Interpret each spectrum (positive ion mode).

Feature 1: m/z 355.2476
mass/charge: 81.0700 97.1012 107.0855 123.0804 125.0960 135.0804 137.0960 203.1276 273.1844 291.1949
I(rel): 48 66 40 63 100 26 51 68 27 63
ion: [C6H9+] [C7H13+] [C8H11+] [C8H11O+] [C8H13O+] [C9H11O+] [C9H13O+] [C10H19O4+ (C10H16O lost)] [C18H25O2+ (C2H10O3 lost)] [C18H27O3+ (C2H8O2 lost)]
Which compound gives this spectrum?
Ion C20H35O5+, likely [M+H]+ of C20H34O5; structure open. Eluted at 5.0 min.

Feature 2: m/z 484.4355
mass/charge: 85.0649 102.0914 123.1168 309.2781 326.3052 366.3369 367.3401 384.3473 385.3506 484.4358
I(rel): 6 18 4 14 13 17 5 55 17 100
ion: [C5H9O+] [C5H12NO+] - [C20H37O2+ (C9H21NO2 lost)] [C20H40NO2+ (C9H18O2 lost)] [C23H44NO2+ (C6H14O2 lost)] - [C23H46NO3+ (C6H12O lost)] - [precursor]
What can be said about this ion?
The ion is C29H58NO4+. Likely class: Fatty Acyls. Eluted at 5.0 min.

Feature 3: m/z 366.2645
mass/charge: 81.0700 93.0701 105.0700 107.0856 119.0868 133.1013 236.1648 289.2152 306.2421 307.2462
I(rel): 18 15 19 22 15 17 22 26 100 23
ion: [C6H9+] [C7H9+] [C8H9+] [C8H11+] - [C10H13+] [C14H22NO2+ (C7H14O2 lost)] [C19H29O2+ (C2H7NO2 lost)] [C19H32NO2+ (C2H4O2 lost)] -
What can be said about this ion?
The ion is C21H36NO4+. Eluted at 4.0 min.

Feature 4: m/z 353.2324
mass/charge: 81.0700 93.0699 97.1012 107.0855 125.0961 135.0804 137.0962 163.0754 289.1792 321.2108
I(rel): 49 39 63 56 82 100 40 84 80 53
ion: [C6H9+] [C7H9+] [C7H13+] [C8H11+] [C8H13O+] [C9H11O+] [C9H13O+] [C10H11O2+ (C10H22O3 lost)] [C18H25O3+ (C2H8O2 lost)] -
Identity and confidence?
Ion C20H33O5+, likely [M+H]+ of C20H32O5; structure open. Eluted at 5.3 min.

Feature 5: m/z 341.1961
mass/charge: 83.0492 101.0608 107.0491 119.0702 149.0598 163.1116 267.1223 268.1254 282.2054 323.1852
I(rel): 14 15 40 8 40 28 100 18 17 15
ion: [C5H7O+] - [C7H7O+] [C5H11O3+] [C9H9O2+ (C9H20O4 lost)] [C11H15O+ (C7H14O5 lost)] [C14H19O5+ (C4H10O lost)] - - [C18H27O5+ (H2O lost)]
What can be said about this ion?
Ion C18H29O6+, likely [M+H]+ of C18H28O6; structure open. Likely class: Benzene and substituted derivatives. Eluted at 4.6 min.
Possible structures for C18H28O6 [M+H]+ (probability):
- CC(C)(C)c1cc(CCC(=O)OCC(CO)(CO)CO)ccc1O (in silico) (21%)
- something else (79%)

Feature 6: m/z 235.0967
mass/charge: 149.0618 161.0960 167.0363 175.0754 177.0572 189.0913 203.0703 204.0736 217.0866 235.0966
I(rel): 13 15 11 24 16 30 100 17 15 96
ion: - [C11H13O+ (C2H2O3 lost)] - [C11H11O2+ (C2H4O2 lost)] - [C12H13O2+ (CH2O2 lost)] [C12H11O3+ (CH4O lost)] - [C13H13O3+ (H2O lost)] [precursor]
Annotation?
Ion C13H15O4+, likely [M+H]+ of C13H14O4; structure open. Eluted at 3.0 min.

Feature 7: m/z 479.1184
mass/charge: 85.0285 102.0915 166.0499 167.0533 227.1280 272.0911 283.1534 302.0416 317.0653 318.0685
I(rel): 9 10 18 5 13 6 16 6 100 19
ion: [C4H5O2+] - - - - - - - [C16H13O7+ (C6H10O5 lost)] -
Best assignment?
The ion is C22H23O12+. Likely class: Flavonoids. Eluted at 2.8 min.

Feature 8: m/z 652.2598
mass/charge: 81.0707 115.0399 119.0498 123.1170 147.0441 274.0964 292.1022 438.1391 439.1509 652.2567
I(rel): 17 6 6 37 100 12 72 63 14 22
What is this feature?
Not annotated. Eluted at 3.0 min.

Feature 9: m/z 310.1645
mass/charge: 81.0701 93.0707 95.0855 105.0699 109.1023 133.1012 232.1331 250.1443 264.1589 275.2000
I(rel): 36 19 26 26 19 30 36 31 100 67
ion: [C6H9+] [C7H9+] [C7H11+] [C8H9+] - [C10H13+ (C6H11NO5 lost)] [C14H18NO2+ (C2H6O3 lost)] [C14H20NO3+ (C2H4O2 lost)] [C15H22NO3+ (CH2O2 lost)] -
Identity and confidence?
The ion is C16H24NO5+. Eluted at 3.6 min.

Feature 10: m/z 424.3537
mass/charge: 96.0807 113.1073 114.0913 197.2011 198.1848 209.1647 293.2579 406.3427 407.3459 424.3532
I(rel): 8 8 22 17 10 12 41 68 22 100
ion: [C6H10N+] [C6H13N2+] [C6H12NO+] [C12H25N2+] [C12H24NO+] [C12H21N2O+] [C18H33N2O+ (C6H13NO2 lost)] [C24H44N3O2+ (H2O lost)] - [precursor]
Identity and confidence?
The ion is C24H46N3O3+. Eluted at 3.8 min.

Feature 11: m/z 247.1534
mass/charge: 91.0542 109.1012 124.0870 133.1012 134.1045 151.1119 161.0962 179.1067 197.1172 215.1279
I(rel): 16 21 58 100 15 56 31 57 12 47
ion: [C7H7+ (C5H16O5 lost)] [C8H13+ (C4H10O5 lost)] - [C10H13+ (C2H10O5 lost)] - [C10H15O+ (C2H8O4 lost)] [C11H13O+ (CH10O4 lost)] [C11H15O2+ (CH8O3 lost)] [C11H17O3+ (CH6O2 lost)] [C11H19O4+ (CH4O lost)]
Best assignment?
Ion C12H23O5+, likely [M+H]+ of C12H22O5; structure open. Eluted at 3.4 min.
Possible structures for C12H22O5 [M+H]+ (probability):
- COC(=O)CC(O)CCCCCCCC(=O)O (in silico) (6%)
- 3-hydroxydodecanedioic acid, O=C(O)CCCCCCCCC(O)CC(=O)O (5%)
- something else (89%)

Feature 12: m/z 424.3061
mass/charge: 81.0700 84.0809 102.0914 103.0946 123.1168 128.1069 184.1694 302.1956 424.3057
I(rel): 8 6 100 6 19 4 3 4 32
ion: [C6H9+] [C5H10N+] [C5H12NO+] - - [C7H14NO+] - [C15H28NO5+ (C9H14 lost)] [precursor]
Identity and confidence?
The ion is C24H42NO5+. Eluted at 4.1 min.

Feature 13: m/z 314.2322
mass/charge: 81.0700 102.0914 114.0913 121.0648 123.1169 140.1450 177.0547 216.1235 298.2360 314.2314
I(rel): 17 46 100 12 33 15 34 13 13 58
ion: [C6H9+] [C5H12NO+] [C6H12NO+] [C8H9O+ (C9H23NO3 lost)] - - - [C10H18NO4+ (C7H14 lost)] - [precursor]
Best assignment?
The ion is C17H32NO4+. Eluted at 3.2 min.

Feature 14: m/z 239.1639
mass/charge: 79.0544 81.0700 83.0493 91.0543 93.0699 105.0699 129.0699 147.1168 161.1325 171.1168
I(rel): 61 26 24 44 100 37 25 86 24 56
ion: [C6H7+ (C8H16O3 lost)] [C6H9+ (C8H14O3 lost)] [C5H7O+ (C9H16O2 lost)] [C7H7+ (C7H16O3 lost)] [C7H9+ (C7H14O3 lost)] [C8H9+ (C6H14O3 lost)] [C10H9+ (C4H14O3 lost)] [C11H15+ (C3H8O3 lost)] [C12H17+ (C2H6O3 lost)] [C13H15+ (CH8O3 lost)]
What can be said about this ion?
Ion C14H23O3+, likely [M+H]+ of C14H22O3; structure open. Eluted at 5.0 min.

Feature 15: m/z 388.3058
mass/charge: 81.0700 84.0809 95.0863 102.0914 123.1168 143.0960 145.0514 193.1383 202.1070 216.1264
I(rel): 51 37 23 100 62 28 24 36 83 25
ion: [C6H9+] [C5H10N+] [C7H11+] [C5H12NO+] - - - - [C9H16NO4+ (C12H26O lost)] -
Which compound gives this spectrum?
The ion is C21H42NO5+. Eluted at 4.2 min.

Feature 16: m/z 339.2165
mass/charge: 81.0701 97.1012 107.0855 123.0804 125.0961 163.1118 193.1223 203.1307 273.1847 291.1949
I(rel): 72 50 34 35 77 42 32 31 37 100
ion: [C6H9+] [C7H13+] [C8H11+] [C8H11O+] [C8H13O+] [C11H15O+ (C8H16O4 lost)] [C12H17O2+ (C7H14O3 lost)] - [C18H25O2+ (CH6O3 lost)] [C18H27O3+ (CH4O2 lost)]
Best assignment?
The ion is C19H31O5+. Eluted at 4.7 min.

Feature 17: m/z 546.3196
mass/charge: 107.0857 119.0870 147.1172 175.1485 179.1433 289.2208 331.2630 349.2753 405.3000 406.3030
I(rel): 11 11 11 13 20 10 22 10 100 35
ion: [C8H11+] - [C11H15+] [C13H19+] [C12H19O+] - [C22H35O2+] [C22H37O3+ (C5H12NO5P lost)] [C25H41O4+ (C2H8NO4P lost)] -
Annotation?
The ion is C27H49NO8P+. Likely class: Glycerophospholipids. Eluted at 4.6 min.

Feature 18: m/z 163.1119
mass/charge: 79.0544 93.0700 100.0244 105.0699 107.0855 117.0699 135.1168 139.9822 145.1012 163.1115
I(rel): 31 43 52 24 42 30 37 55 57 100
ion: [C6H7+ (C5H8O lost)] [C7H9+ (C4H6O lost)] - [C8H9+ (C3H6O lost)] [C8H11+ (C3H4O lost)] [C9H9+ (C2H6O lost)] [C10H15+ (CO lost)] - [C11H13+ (H2O lost)] [precursor]
Annotation?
The ion is C11H15O+. Eluted at 4.3 min.

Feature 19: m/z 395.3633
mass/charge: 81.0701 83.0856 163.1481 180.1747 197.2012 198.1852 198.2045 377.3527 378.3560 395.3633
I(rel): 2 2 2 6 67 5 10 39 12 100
ion: - - - [C12H22N+] [C12H25N2+ (C12H22O2 lost)] [C12H24NO+ (C12H23NO lost)] - [C24H45N2O+ (H2O lost)] - [precursor]
What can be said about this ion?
Tentative composition C24H47N2O2+. Eluted at 5.0 min.

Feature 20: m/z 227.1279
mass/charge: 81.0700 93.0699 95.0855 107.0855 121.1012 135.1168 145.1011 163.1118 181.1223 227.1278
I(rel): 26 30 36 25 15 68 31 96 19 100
ion: [C6H9+ (C6H10O4 lost)] [C7H9+ (C5H10O4 lost)] [C7H11+ (C5H8O4 lost)] [C8H11+ (C4H8O4 lost)] [C9H13+ (C3H6O4 lost)] [C10H15+ (C2H4O4 lost)] [C11H13+ (CH6O4 lost)] [C11H15O+ (CH2O2 + H2O lost)] [C11H17O2+ (CH2O2 lost)] [precursor]
Best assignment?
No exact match. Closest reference: Dodecanedioic acid, O=C(O)CCCCCCCCCCC(=O)O ([M+H]+ 231.1591), shifted by -4.0313 (-H4). That gives C12H18O4 ([M+H]+). The formula is firmer than the structure. Eluted at 4.3 min.

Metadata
Sample origin: Zea mays with Bacillus subtilis
MS platform: Q-Exactive
Preparation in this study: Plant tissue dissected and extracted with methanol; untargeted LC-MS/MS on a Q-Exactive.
Material: corn plant tissue
Extract: methanol
Treatment: Bacillus subtilis inoculation
Data set: Corn-Bacillus Interaction V
